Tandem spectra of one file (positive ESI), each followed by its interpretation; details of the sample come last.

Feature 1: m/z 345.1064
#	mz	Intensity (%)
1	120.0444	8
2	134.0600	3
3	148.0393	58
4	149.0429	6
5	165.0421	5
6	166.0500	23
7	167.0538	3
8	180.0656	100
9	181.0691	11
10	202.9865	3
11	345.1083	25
Not annotated. Retention 98 s.

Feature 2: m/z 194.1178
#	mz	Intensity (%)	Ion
1	95.0490	2	C6H7O+ loss of C5H9NO
2	105.0699	8	C8H9+ loss of C3H7NO2
3	107.0491	4	C7H7O+ loss of C4H9NO
4	113.9637	4
5	122.0601	3	C7H8NO+ loss of C4H8O
6	123.0441	4	C7H7O2+ loss of C4H9N
7	131.9744	2
8	135.0440	54	C8H7O2+ loss of C3H9N
9	136.0475	6
10	137.0598	4	C8H9O2+ loss of C3H7N
11	139.0628	5
12	140.0707	9	C7H10NO2+ loss of C4H6
13	150.0550	23	C8H8NO2+ loss of C3H8
14	166.0498	4
15	170.9731	3
16	172.9528	3
17	178.0499	23
18	194.1176	100	C11H16NO2+ (precursor)
Ion formula C11H16NO2+; adduct and structure open. Retention 88 s.

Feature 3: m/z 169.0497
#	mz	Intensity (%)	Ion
1	88.9526	4
2	89.0710	4
3	111.0077	8	C5H3O3+ loss of C3H6O
4	126.0311	15	C6H6O3+•
5	139.0027	3
6	141.0546	100	C7H9O3+ loss of CO
7	142.0578	10
8	169.0495	83	C8H9O4+ (precursor)
Likely formula C8H8O4 ([M+H]+, ion C8H9O4+). Class: Organooxygen compounds. Retention 79 s.
Candidates for C8H8O4 [M+H]+, with the chance of each: 2,6-Dimethoxyquinone, COC1=CC(=O)C=C(OC)C1=O 0.30; 2,5-Dimethoxy-1,4-benzoquinone, COC1=CC(=O)C(OC)=CC1=O 0.17; 4,5-dimethoxycyclohexa-3,5-diene-1,2-dione, COC1=CC(=O)C(=O)C=C1OC 0.16; 3,5-dimethoxycyclohexa-3,5-diene-1,2-dione, COC1=CC(=O)C(=O)C(OC)=C1 0.08; 2,3-Dimethoxy-1,4-benzoquinone, COC1=C(OC)C(=O)C=CC1=O 0.07; none of these 0.22

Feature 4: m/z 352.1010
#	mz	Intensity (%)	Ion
1	84.0816	1	C5H10N+
2	99.0201	3
3	101.0355	3
4	132.0489	1
5	147.0456	3
6	150.0568	1
7	158.1190	1
8	163.0404	1
9	166.0501	9	C8H8NO3+ loss of C6H11NaO5
10	178.0522	4
11	185.0426	6	C6H10NaO5+ loss of C8H9NO3
12	190.0474	17	C8H9NNaO3+ loss of C6H10O5
13	191.0528	1
14	321.1165	1
15	352.1004	100	C14H19NNaO8+ (precursor)
Likely formula C14H19NO8 ([M+Na]+, ion C14H19NNaO8+). Retention 66 s.

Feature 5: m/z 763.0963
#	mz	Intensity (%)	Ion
1	163.0390	41	C9H7O3+
2	185.0210	17	C9H6NaO3+
3	230.9906	5
4	231.0113	100	C6H8NaO8+
5	232.0145	9
6	393.0428	40	C15H14NaO11+
7	394.0459	6
Ion formula C30H28NaO22+; adduct and structure open. Retention 100 s.
Candidates for C15H14O11 [2M+Na]+, with the chance of each: 2-O-Caffeoylhydroxycitric acid, O=C(O)CC(O)(C(=O)O)C(OC(=O)C=Cc1ccc(O)c(O)c1)C(=O)O 0.30; none of these 0.70

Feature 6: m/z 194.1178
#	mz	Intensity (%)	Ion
1	107.0492	4	C7H7O+ loss of C4H9NO
2	113.9637	3
3	122.0599	2
4	123.0441	3	C7H7O2+ loss of C4H9N
5	135.0440	56	C8H7O2+ loss of C3H9N
6	136.0475	6
7	137.0597	5	C8H9O2+ loss of C3H7N
8	139.0627	3
9	140.0706	5	C7H10NO2+ loss of C4H6
10	145.0280	2
11	149.0597	2	C9H9O2+ loss of C2H7N
12	150.0550	19	C8H8NO2+ loss of C3H8
13	166.0499	3
14	170.9731	2
15	172.9528	3
16	177.0543	3
17	178.0499	17
18	194.1175	100	C11H16NO2+ (precursor)
Ion formula C11H16NO2+; adduct and structure open. Retention 82 s.

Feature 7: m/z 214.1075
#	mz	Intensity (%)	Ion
1	84.9597	14
2	95.0490	15	C6H7O+ loss of C4H9NO3
3	122.0601	20	C7H8NO+ loss of C3H8O3
4	123.0440	25	C7H7O2+ loss of C3H9NO2
5	127.0404	8
6	139.0628	46	C7H9NO2+•
7	140.0706	100	C7H10NO2+ loss of C3H6O2
8	141.0551	11	C7H9O3+ loss of C3H7NO
9	141.0757	10
10	150.0552	25	C8H8NO2+ loss of C2H8O2
11	157.0260	67
12	168.0679	16
13	169.0495	66	C8H9O4+ loss of C2H7N
14	176.9389	15
15	178.0498	44
16	192.9510	8
17	196.0604	52
18	197.0666	7
Ion formula C10H16NO4+; adduct and structure open. Retention 79 s.

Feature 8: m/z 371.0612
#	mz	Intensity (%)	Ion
1	89.0384	4
2	117.0337	3
3	119.0491	5	C8H7O+
4	135.0441	9	C8H7O2+
5	139.0625	3
6	140.0709	5
7	145.0284	10	C9H5O2+
8	147.0441	67	C9H7O2+
9	148.0487	4
10	157.0137	3
11	163.0390	100	C9H7O3+
12	164.0424	12
Likely formula C15H14O11 ([M+H]+, ion C15H15O11+). Retention 100 s.
Candidates for C15H14O11 [M+H]+, with the chance of each: 2-O-Caffeoylhydroxycitric acid, O=C(O)CC(O)(C(=O)O)C(OC(=O)C=Cc1ccc(O)c(O)c1)C(=O)O 0.27; none of these 0.73

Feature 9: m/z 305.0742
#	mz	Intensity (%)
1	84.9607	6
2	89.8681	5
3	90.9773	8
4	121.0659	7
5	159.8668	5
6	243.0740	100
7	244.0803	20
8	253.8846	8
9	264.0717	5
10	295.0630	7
Unassigned. Retention 82 s.

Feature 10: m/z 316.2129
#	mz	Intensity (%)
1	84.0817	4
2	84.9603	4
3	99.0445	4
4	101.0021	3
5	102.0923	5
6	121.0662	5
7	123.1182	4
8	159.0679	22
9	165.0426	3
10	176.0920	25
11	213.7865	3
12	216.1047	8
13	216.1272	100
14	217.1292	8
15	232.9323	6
No confident match or formula. Retention 77 s.

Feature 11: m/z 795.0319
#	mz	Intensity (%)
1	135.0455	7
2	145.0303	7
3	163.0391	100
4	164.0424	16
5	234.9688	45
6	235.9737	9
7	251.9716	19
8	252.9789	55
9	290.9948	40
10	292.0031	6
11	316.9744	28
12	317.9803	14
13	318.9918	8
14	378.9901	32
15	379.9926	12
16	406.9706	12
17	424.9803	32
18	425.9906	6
Unknown. Retention 96 s.

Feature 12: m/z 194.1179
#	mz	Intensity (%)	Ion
1	95.0490	2	C6H7O+ loss of C5H9NO
2	107.0491	4	C7H7O+ loss of C4H9NO
3	109.9587	2
4	113.9636	2
5	122.0603	2
6	123.0442	2
7	134.0234	2
8	135.0440	55	C8H7O2+ loss of C3H9N
9	136.0475	6
10	139.0627	3
11	140.0705	5	C7H10NO2+ loss of C4H6
12	150.0550	21	C8H8NO2+ loss of C3H8
13	166.0499	4
14	172.9527	3
15	178.0499	20
16	194.1175	100	C11H16NO2+ (precursor)
Ion formula C11H16NO2+; adduct and structure open. Retention 76 s.

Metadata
Organism or sample type: Zea mays
MS platform: Q-Exactive
Preparation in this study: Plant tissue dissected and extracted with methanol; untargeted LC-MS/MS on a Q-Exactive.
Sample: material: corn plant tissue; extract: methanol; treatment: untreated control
Data set: Corn-Bacillus Interaction V
